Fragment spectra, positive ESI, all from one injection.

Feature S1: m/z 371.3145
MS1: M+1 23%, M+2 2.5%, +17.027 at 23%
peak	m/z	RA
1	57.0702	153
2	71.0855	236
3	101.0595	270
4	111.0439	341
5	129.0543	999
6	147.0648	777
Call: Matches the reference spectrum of Di(2-ethylhexyl) adipate. Formula C22H42O4, ion [M+H]+, structure CCCCC(CC)COC(=O)CCCCC(=O)OCC(CC)CCCC. Stereochemistry is not determined. Eluted at 13.8 min. Energy setting: 27.5.
Fragment ions: 147.0648 C6H11O4+; 129.0543 C6H9O3+; 111.0439 C6H7O2+; 101.0595 C5H9O2+; 71.0855 C5H11+; 57.0702 C4H9+

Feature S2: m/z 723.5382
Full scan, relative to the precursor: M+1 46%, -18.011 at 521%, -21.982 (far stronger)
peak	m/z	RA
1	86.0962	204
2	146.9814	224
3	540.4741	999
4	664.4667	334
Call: [M+Na]+ of SM 34:2;O2, C39H77N2O6P. Confidence 0.98. Eluted at 14.1 min. Energy setting: 27.5.
Fragment ions: 664.4667 C36H68NNaO6P+ (loss of C3H9N); 540.4741 C34H63NNaO2+; 146.9814 C2H5NaO4P+; 86.0962 C5H12N+

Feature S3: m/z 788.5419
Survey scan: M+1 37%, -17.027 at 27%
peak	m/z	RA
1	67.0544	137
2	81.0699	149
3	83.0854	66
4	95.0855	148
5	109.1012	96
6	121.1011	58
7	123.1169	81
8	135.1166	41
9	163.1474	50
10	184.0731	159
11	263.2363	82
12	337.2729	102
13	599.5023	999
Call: [M+NH4]+ of PG 36:4, C42H75O10P (rule-based lipid annotation). Eluted at 13.9 min. Energy setting: 27.5.
Fragment ions: 599.5023 C39H67O4+; 337.2729 C21H37O3+; 263.2363 C18H31O+; 163.1474 C12H19+; 135.1166 C10H15+; 123.1169 C9H15+; 121.1011 C9H13+; 109.1012 C8H13+; 95.0855 C7H11+; 83.0854 C6H11+; 81.0699 C6H9+; 67.0544 C5H7+

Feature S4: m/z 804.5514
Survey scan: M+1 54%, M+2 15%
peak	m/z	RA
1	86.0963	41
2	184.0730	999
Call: [M+H]+ of PC 38:7, C46H78NO8P. Confidence 1.00. Eluted at 14.0 min. Energy setting: 27.5.
Fragment ions: 86.0963 C5H12N+

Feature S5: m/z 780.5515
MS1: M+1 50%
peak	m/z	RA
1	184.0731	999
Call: Likely formula C44H78NO8P ([M+H]+, ion C44H79NO8P+). Confidence 1.00. Eluted at 13.9 min. Energy setting: 27.5.

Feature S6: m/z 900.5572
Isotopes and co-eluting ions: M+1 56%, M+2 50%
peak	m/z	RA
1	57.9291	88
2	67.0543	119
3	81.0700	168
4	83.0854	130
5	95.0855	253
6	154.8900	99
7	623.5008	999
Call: phosphatidylinositol; PI 38:6; C47H79O13P; [M+NH4]+. Sum composition; the individual chains are not resolved. Eluted at 14.1 min. Energy setting: 27.5.
Fragment ions: 95.0855 C7H11+; 83.0854 C6H11+; 81.0700 C6H9+; 67.0543 C5H7+

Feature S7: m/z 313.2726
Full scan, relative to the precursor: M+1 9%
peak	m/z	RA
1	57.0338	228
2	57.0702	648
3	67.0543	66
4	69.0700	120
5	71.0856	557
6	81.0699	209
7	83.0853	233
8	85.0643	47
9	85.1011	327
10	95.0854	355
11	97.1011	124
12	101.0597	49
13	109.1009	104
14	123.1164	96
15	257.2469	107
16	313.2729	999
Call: Ion formula C19H37O3+; adduct and structure open. Confidence 1.00. Eluted at 13.9 min. Energy setting: 27.5.
Fragment ions: 313.2729 C19H37O3+ (precursor); 257.2469 C16H33O2+ (loss of C3H4O); 123.1164 C9H15+; 109.1009 C8H13+; 101.0597 C5H9O2+; 97.1011 C7H13+; 95.0854 C7H11+; 85.1011 C6H13+; 85.0643 C5H9O+; 83.0853 C6H11+; 81.0699 C6H9+; 71.0856 C5H11+; 69.0700 C5H9+; 67.0543 C5H7+; 57.0702 C4H9+; 57.0338 C3H5O+

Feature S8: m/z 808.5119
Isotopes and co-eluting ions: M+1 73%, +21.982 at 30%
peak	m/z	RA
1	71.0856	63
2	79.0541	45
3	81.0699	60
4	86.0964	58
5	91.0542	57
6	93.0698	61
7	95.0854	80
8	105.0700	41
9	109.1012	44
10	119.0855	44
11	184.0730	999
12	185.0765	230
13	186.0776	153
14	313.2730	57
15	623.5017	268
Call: Likely formula C44H74NO10P ([M+H]+, ion C44H75NO10P+). Likely class: Glycerophospholipids. Confidence 0.97. Eluted at 14.0 min. Energy setting: 27.5.
Fragment ions: 313.2730 C19H37O3+; 119.0855 C9H11+; 109.1012 C8H13+; 105.0700 C8H9+; 95.0854 C7H11+; 93.0698 C7H9+; 91.0542 C7H7+; 86.0964 C5H12N+; 81.0699 C6H9+; 79.0541 C6H7+; 71.0856 C5H11+

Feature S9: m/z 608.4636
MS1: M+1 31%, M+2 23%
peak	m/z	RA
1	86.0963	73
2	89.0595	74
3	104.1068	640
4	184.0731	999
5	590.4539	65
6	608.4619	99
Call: Level 3: LPC 24:0 | C32H66NO7P | [M+H]+. The spectrum gives chain length, not branching or attachment site. Eluted at 14.0 min. Energy setting: 27.5.
Fragment ions: 608.4619 C32H67NO7P+ (precursor); 590.4539 C32H65NO6P+ (loss of H2O); 104.1068 C5H14NO+; 86.0963 C5H12N+

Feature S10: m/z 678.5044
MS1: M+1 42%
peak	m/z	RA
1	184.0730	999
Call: Likely formula C36H72NO8P ([M+H]+, ion C36H73NO8P+). Confidence 1.00. Eluted at 13.8 min. Energy setting: 27.5.

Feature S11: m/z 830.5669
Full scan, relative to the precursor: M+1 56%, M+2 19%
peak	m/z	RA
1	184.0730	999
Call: Ion formula C48H81NO8P+; adduct and structure open. Likely class: Glycerophospholipids. Confidence 0.95. Eluted at 13.9 min. Energy setting: 27.5.

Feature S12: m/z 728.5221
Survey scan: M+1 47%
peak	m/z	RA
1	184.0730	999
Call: Fragments are those of a phosphatidylcholine. Mass fits PC 32:3, C40H74NO8P, as [M+H]+. Eluted at 14.1 min. Energy setting: 27.5.

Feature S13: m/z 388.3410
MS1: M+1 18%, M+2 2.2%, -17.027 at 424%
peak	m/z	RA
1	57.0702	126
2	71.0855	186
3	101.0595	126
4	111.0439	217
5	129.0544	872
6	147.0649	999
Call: Ion formula C22H46NO4+; adduct and structure open. Confidence 1.00. Eluted at 14.0 min. Energy setting: 27.5.
Fragment ions: 147.0649 C6H11O4+; 129.0544 C6H9O3+; 111.0439 C6H7O2+; 101.0595 C5H9O2+; 71.0855 C5H11+; 57.0702 C4H9+

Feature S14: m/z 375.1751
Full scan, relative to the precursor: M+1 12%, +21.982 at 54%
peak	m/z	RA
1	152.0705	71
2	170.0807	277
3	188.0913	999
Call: Ion formula C16H27N2O8+; adduct and structure open. Confidence 0.97. Eluted at 13.9 min. Energy setting: 27.5.
Fragment ions: 188.0913 C8H14NO4+; 170.0807 C8H12NO3+; 152.0705 C8H10NO2+

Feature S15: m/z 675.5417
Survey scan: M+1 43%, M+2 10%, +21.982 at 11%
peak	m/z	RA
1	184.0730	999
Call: Likely formula C37H75N2O6P ([M+H]+, ion C37H76N2O6P+). Confidence 0.95. Eluted at 14.1 min. Energy setting: 27.5.

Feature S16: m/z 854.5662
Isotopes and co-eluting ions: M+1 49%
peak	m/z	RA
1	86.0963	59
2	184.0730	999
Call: [M+H]+ of PC 42:10, C50H80NO8P. Confidence 0.97. Eluted at 14.1 min. Energy setting: 27.5.
Fragment ions: 86.0963 C5H12N+

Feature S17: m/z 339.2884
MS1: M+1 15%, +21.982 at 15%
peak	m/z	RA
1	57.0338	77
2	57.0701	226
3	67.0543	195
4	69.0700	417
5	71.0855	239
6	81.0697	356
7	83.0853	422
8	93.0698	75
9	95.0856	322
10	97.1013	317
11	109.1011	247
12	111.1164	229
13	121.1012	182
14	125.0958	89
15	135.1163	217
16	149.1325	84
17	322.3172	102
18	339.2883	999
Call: Ion formula C21H39O3+; adduct and structure open. Confidence 1.00. Eluted at 13.8 min. Energy setting: 27.5.
Fragment ions: 339.2883 C21H39O3+ (precursor); 149.1325 C11H17+; 135.1163 C10H15+; 125.0958 C8H13O+; 121.1012 C9H13+; 111.1164 C8H15+; 109.1011 C8H13+; 97.1013 C7H13+; 95.0856 C7H11+; 93.0698 C7H9+; 83.0853 C6H11+; 81.0697 C6H9+; 71.0855 C5H11+; 69.0700 C5H9+; 67.0543 C5H7+; 57.0701 C4H9+; 57.0338 C3H5O+

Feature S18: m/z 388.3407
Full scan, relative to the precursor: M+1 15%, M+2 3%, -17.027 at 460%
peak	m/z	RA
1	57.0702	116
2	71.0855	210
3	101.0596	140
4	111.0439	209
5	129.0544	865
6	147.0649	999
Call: Ion formula C22H46NO4+; adduct and structure open. Confidence 1.00. Eluted at 13.8 min. Energy setting: 27.5.
Fragment ions: 147.0649 C6H11O4+; 129.0544 C6H9O3+; 111.0439 C6H7O2+; 101.0596 C5H9O2+; 71.0855 C5H11+; 57.0702 C4H9+

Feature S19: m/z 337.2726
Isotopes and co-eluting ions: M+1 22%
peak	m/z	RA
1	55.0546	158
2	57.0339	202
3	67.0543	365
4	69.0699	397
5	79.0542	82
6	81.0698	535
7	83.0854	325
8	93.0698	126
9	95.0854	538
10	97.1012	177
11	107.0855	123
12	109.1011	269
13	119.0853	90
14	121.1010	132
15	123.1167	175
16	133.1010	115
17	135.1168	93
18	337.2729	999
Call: Ion formula C21H37O3+; adduct and structure open. Confidence 1.00. Eluted at 14.0 min. Energy setting: 27.5.
Fragment ions: 337.2729 C21H37O3+ (precursor); 135.1168 C10H15+; 133.1010 C10H13+; 123.1167 C9H15+; 121.1010 C9H13+; 119.0853 C9H11+; 109.1011 C8H13+; 107.0855 C8H11+; 97.1012 C7H13+; 95.0854 C7H11+; 93.0698 C7H9+; 83.0854 C6H11+; 81.0698 C6H9+; 79.0542 C6H7+; 69.0699 C5H9+; 67.0543 C5H7+; 57.0339 C3H5O+; 55.0546 C4H7+

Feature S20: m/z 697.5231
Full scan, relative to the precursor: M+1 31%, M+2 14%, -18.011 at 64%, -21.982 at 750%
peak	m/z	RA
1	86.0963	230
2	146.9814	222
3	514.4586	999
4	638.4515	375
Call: [M+Na]+ of SM 32:1;O2, C37H75N2O6P. Confidence 0.97. Eluted at 13.9 min. Energy setting: 27.5.
Fragment ions: 638.4515 C34H66NNaO6P+ (loss of C3H9N); 514.4586 C32H61NNaO2+; 146.9814 C2H5NaO4P+; 86.0963 C5H12N+

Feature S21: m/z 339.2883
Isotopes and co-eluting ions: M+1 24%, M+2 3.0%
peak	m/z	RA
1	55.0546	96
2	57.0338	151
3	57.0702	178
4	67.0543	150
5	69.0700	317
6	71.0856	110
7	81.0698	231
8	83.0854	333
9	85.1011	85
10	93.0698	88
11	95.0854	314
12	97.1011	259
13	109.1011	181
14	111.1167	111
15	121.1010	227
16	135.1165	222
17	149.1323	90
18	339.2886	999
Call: Ion formula C21H39O3+; adduct and structure open. Confidence 1.00. Eluted at 14.0 min. Energy setting: 27.5.
Fragment ions: 339.2886 C21H39O3+ (precursor); 149.1323 C11H17+; 135.1165 C10H15+; 121.1010 C9H13+; 111.1167 C8H15+; 109.1011 C8H13+; 97.1011 C7H13+; 95.0854 C7H11+; 93.0698 C7H9+; 85.1011 C6H13+; 83.0854 C6H11+; 81.0698 C6H9+; 71.0856 C5H11+; 69.0700 C5H9+; 67.0543 C5H7+; 57.0702 C4H9+; 57.0338 C3H5O+; 55.0546 C4H7+

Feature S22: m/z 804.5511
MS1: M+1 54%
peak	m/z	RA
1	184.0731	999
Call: [M+H]+ of PC 38:7, C46H78NO8P. Confidence 1.00. Eluted at 14.1 min. Energy setting: 27.5.

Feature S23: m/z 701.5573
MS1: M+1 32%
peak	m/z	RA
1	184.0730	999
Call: [M+H]+ of SM 34:2;O2, C39H77N2O6P. Confidence 0.99. Eluted at 14.1 min. Energy setting: 27.5.

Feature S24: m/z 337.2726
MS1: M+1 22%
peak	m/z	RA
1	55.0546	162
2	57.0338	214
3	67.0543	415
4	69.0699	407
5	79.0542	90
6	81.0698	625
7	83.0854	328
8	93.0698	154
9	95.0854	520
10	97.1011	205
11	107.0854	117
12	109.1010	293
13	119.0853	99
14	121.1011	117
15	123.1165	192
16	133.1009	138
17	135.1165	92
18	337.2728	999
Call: Ion formula C21H37O3+; adduct and structure open. Confidence 1.00. Eluted at 14.1 min. Energy setting: 27.5.
Fragment ions: 337.2728 C21H37O3+ (precursor); 135.1165 C10H15+; 133.1009 C10H13+; 123.1165 C9H15+; 121.1011 C9H13+; 119.0853 C9H11+; 109.1010 C8H13+; 107.0854 C8H11+; 97.1011 C7H13+; 95.0854 C7H11+; 93.0698 C7H9+; 83.0854 C6H11+; 81.0698 C6H9+; 79.0542 C6H7+; 69.0699 C5H9+; 67.0543 C5H7+; 57.0338 C3H5O+; 55.0546 C4H7+

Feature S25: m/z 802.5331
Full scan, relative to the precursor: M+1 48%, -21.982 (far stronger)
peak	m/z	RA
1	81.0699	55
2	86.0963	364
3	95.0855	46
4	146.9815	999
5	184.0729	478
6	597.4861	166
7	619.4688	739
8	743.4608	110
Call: Likely formula C44H78NO8P ([M+Na]+, ion C44H78NNaO8P+). Confidence 0.93. Eluted at 13.8 min. Energy setting: 27.5.
Fragment ions: 743.4608 C41H69NaO8P+ (loss of C3H9N); 146.9815 C2H5NaO4P+; 95.0855 C7H11+; 86.0963 C5H12N+; 81.0699 C6H9+

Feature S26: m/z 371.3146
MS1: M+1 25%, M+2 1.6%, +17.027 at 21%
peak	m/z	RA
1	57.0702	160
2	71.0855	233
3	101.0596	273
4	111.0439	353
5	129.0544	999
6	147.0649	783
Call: Putatively Di(2-ethylhexyl) adipate (C22H42O4, [M+H]+): CCCCC(CC)COC(=O)CCCCC(=O)OCC(CC)CCCC. Eluted at 14.0 min. Energy setting: 27.5.
Fragment ions: 147.0649 C6H11O4+; 129.0544 C6H9O3+; 111.0439 C6H7O2+; 101.0596 C5H9O2+; 71.0855 C5H11+; 57.0702 C4H9+

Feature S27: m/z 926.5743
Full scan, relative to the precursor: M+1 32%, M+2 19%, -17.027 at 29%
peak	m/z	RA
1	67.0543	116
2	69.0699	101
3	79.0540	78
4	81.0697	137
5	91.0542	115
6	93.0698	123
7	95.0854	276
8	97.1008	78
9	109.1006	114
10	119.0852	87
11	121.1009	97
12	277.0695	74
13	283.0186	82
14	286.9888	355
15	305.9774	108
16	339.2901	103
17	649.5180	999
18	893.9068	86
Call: Fragments are those of a phosphatidylinositol. Mass fits PI 40:7, C49H81O13P, as [M+NH4]+. Eluted at 13.9 min. Energy setting: 27.5.
Fragment ions: 339.2901 C21H39O3+; 305.9774 C9H7O10P+•; 277.0695 C14H13O6+; 121.1009 C9H13+; 119.0852 C9H11+; 109.1006 C8H13+; 97.1008 C7H13+; 95.0854 C7H11+; 93.0698 C7H9+; 91.0542 C7H7+; 81.0697 C6H9+; 79.0540 C6H7+; 69.0699 C5H9+; 67.0543 C5H7+

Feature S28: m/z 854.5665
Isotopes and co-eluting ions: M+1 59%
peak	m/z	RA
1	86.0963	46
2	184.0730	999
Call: [M+H]+ of PC 42:10, C50H80NO8P. Confidence 0.98. Eluted at 13.9 min. Energy setting: 27.5.
Fragment ions: 86.0963 C5H12N+

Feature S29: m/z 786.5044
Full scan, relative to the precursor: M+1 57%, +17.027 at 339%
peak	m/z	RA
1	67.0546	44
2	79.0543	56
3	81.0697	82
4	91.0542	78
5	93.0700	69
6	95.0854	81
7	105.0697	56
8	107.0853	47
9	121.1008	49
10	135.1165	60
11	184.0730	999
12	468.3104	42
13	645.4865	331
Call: Ion formula C45H73NO8P+; adduct and structure open. Confidence 0.95. Eluted at 14.1 min. Energy setting: 27.5.
Fragment ions: 645.4865 C43H65O4+; 468.3104 C29H42NO4+; 135.1165 C10H15+; 121.1008 C9H13+; 107.0853 C8H11+; 105.0697 C8H9+; 95.0854 C7H11+; 93.0700 C7H9+; 91.0542 C7H7+; 81.0697 C6H9+; 79.0543 C6H7+; 67.0546 C5H7+

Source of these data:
Mass spectrometer: Thermo Q Exactive Orbitrap
Study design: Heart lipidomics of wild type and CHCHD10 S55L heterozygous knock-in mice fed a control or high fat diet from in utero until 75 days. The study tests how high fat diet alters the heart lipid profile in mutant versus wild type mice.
Run type: pooled QC
Method: positive mode
Sample metadata: material: Heart; genotype: CHCHD10 S55L Het; sample source: Heart
Dataset: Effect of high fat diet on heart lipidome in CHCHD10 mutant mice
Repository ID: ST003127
